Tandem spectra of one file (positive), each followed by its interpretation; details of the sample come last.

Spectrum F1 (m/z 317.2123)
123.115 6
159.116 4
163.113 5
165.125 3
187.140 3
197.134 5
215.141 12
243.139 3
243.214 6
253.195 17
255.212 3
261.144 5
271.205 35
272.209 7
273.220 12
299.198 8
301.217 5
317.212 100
Ion formula C20H29O3+; adduct and structure open. Estimated probability 1.00. Observed at 4.8 min.
Peak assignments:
- 317.212 C20H29O3+ (precursor)
- 299.198 C20H27O2+ loss of H2O
- 273.220 C19H29O+ loss of CO2
- 271.205 C19H27O+ loss of CH2O2
- 255.212 C19H27+ loss of CH2O3
- 253.195 C19H25+ loss of CH2O2 + H2O
- 243.139 C16H19O2+ loss of C4H10O
- 215.141 C15H19O+
- 197.134 C15H17+
- 165.125 C11H17O+
- 163.113 C11H15O+
- 159.116 C12H15+
- 123.115 C9H15+

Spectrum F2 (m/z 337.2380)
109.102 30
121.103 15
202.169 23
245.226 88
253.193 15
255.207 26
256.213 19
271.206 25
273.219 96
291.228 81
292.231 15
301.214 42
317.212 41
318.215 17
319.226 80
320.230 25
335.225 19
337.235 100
Ion formula C20H33O4+; adduct and structure open. Estimated probability 1.00. Observed at 4.8 min.
Peak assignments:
- 337.235 C20H33O4+ (precursor)
- 319.226 C20H31O3+ loss of H2O
- 301.214 C20H29O2+ loss of 2 H2O
- 291.228 C19H31O2+ loss of CH2O2
- 273.219 C19H29O+ loss of CH2O2 + H2O
- 271.206 C19H27O+ loss of CH6O3
- 253.193 C19H25+ loss of CH8O4
- 245.226 C18H29+ loss of C2H4O4
- 109.102 C8H13+

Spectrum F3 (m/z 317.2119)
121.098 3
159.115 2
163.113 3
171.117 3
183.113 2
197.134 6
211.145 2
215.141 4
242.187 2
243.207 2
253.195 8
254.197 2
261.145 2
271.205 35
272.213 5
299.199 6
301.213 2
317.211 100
Ion formula C20H29O3+; adduct and structure open. Estimated probability 0.99. Observed at 5.1 min.
Peak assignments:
- 317.211 C20H29O3+ (precursor)
- 299.199 C20H27O2+ loss of H2O
- 271.205 C19H27O+ loss of CH2O2
- 253.195 C19H25+ loss of CH2O2 + H2O
- 215.141 C15H19O+
- 197.134 C15H17+
- 171.117 C13H15+
- 163.113 C11H15O+
- 159.115 C12H15+

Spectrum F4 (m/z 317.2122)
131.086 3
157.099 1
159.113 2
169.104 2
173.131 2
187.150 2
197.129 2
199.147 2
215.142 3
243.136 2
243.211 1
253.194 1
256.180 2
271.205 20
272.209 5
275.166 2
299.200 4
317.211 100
Ion formula probably C20H29O3+. Estimated probability 0.80. Observed at 5.2 min.
Peak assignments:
- 317.211 C20H29O3+ (precursor)
- 299.200 C20H27O2+ loss of H2O
- 275.166 C17H23O3+ loss of C3H6
- 271.205 C19H27O+ loss of CH2O2
- 253.194 C19H25+ loss of CH2O2 + H2O
- 243.211 C18H27+ loss of C2H2O3
- 243.136 C16H19O2+ loss of C4H10O
- 215.142 C15H19O+
- 199.147 C15H19+
- 173.131 C13H17+
- 157.099 C12H13+
- 131.086 C10H11+

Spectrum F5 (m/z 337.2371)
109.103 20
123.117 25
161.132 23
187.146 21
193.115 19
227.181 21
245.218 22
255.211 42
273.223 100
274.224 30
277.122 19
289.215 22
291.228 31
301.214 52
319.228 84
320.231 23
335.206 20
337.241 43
Ion formula C20H33O4+; adduct and structure open. Estimated probability 0.99. Observed at 5.2 min.
Peak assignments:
- 337.241 C20H33O4+ (precursor)
- 319.228 C20H31O3+ loss of H2O
- 301.214 C20H29O2+ loss of 2 H2O
- 291.228 C19H31O2+ loss of CH2O2
- 289.215 C19H29O2+ loss of CH4O2
- 273.223 C19H29O+ loss of CH2O2 + H2O
- 255.211 C19H27+ loss of CH6O4
- 227.181 C17H23+
- 187.146 C14H19+
- 161.132 C12H17+
- 123.117 C9H15+
- 109.103 C8H13+

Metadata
Sample origin: Homo sapiens
Acquired on: maXis
Preparation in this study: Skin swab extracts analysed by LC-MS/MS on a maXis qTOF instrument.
Material: skin swab extract
Dataset: skin swabs
Tags: skin swabs, lesions
